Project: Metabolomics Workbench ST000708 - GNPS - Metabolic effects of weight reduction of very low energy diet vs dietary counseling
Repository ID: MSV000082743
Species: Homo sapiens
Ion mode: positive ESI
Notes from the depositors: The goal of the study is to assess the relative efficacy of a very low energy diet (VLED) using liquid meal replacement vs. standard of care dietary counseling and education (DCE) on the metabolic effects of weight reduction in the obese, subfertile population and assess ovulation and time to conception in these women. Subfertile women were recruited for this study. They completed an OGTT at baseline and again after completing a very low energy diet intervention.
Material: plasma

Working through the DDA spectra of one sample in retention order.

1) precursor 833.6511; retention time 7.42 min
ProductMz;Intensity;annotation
650.5862;1339;
774.5762;2160;C44H82NNaO6P+ (C3H9N lost)
833.6520;9999;C47H91N2NaO6P+ (precursor)
Result: [M+Na]+ of SM 42:3;O2, C47H91N2O6P.

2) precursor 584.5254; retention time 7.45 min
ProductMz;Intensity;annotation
285.2421;2435;C17H33O3+
311.2580;3183;C19H35O3+
313.2736;3537;C19H37O3+
339.2897;2617;C21H39O3+
549.4879;9999;C35H65O4+ (H2O + NH3 lost)
567.4959;1003;C35H67O5+ (NH3 lost)
584.5257;3466;C35H70NO5+ (precursor)
Result: [M+NH4]+ of DG 32:1, C35H66O5 (rule-based lipid annotation).

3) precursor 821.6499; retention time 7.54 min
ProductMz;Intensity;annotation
638.5853;1148;
762.5773;2109;C43H82NNaO6P+ (C3H9N lost)
821.6507;9999;C46H91N2NaO6P+ (precursor)
Result: C46H91N2NaO6P+; most likely C46H91N2O6P as [M+Na]+. No structure assigned. Class: Sphingolipids.

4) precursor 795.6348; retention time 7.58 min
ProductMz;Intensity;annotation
612.5690;1255;
736.5607;2485;C41H80NNaO6P+ (C3H9N lost)
795.6337;9999;C44H89N2NaO6P+ (precursor)
Result: C44H89N2NaO6P+; most likely C44H89N2O6P as [M+Na]+. No structure assigned. Class: Sphingolipids.

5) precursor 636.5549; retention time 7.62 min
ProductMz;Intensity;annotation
337.2744;4978;C21H37O3+
339.2901;5600;C21H39O3+
601.5192;9999;C39H69O4+ (H2O + NH3 lost)
619.5287;2771;C39H71O5+ (NH3 lost)
636.5568;6830;C39H74NO5+ (precursor)
Result: diacylglycerol; DG 18:1_18:2; C39H70O5; [M+NH4]+. Double-bond positions are not determined.

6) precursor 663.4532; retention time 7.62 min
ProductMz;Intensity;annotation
327.0785;260;
383.1401;627;C22H24O4P+
439.2033;1612;C26H32O4P+
495.2657;4597;C30H40O4P+
551.3287;4592;C34H48O4P+
607.3908;5331;C38H56O4P+ (C4H8 lost)
663.4540;9999;C42H64O4P+ (precursor)
Result: Putatively Tris(2,4-di-tert-butylphenyl)phosphate (C42H63O4P, [M+H]+): CC(C)(C)c1ccc(OP(=O)(Oc2ccc(C(C)(C)C)cc2C(C)(C)C)Oc2ccc(C(C)(C)C)cc2C(C)(C)C)c(C(C)(C)C)c1. Belongs to Organic phosphoric acids and derivatives.

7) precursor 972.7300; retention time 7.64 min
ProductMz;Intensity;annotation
264.2659;695;C18H34N+
612.6266;404;
630.6222;4558;
648.6304;694;C42H82NO3+
792.6808;321;
919.7325;384;
937.7014;291;
954.7218;6440;C54H100NO12+ (H2O lost)
972.7377;9999;C54H102NO13+ (precursor)
Result: [M+H]+ of C54H101NO13. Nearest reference: Hex2Cer 18:1;O2/24:1; the fit is partial. Double-bond positions are not determined. Class: dihexosylceramide.

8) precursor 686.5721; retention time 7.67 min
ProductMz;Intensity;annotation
311.2536;429;
313.2415;226;
313.2606;498;
337.2664;352;
337.2809;527;
339.2880;1884;C21H39O3+
387.2907;1237;C25H39O3+
389.3014;504;C25H41O3+
415.3103;313;
651.5339;2312;C43H71O4+ (H2O + NH3 lost)
669.5438;5375;C43H73O5+ (NH3 lost)
686.5713;9999;C43H76NO5+ (precursor)
Result: Head-group and chain ions give diacylglycerol: DG 18:1_22:5, C43H72O5, [M+NH4]+.

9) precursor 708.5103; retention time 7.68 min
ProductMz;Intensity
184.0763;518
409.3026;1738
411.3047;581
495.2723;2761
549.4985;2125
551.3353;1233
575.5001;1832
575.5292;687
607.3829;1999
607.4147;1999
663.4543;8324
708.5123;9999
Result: No annotation.

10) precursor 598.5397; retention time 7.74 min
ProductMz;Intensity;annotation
299.2558;1424;C18H35O3+
311.2637;410;
313.2726;991;C19H37O3+
325.2747;1211;C20H37O3+
327.2851;510;
339.2898;1461;C21H39O3+
563.5003;9999;C36H67O4+ (H2O + NH3 lost)
598.5416;2336;C36H72NO5+ (precursor)
Result: C36H72NO5+; most likely C36H68O5 as [M+NH4]+. No structure assigned. Class: Glycerolipids.

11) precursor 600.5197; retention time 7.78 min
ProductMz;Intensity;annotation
285.2452;426;
314.2707;344;C18H36NO3+
355.2938;1704;
383.3173;8505;C23H43O4+
411.3433;2093;C25H47O4+
411.3883;433;
415.2487;554;
439.3745;5170;C27H51O4+
467.4048;713;C29H55O4+
565.5154;1688;
600.5218;9999;C35H70NO6+ (precursor)
Result: [M+NH4]+ of TG 32:0, C35H66O6 (rule-based lipid annotation).

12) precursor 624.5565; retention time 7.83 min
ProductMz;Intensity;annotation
325.2744;1754;C20H37O3+
327.2897;1051;C20H39O3+
337.2724;807;C21H37O3+
339.2888;2054;C21H39O3+
589.5156;9999;C38H69O4+ (H2O + NH3 lost)
607.5270;590;C38H71O5+ (NH3 lost)
624.5563;3625;C38H74NO5+ (precursor)
Result: Fragments are those of a diacylglycerol. Mass fits DG 35:2, C38H70O5, as [M+NH4]+.
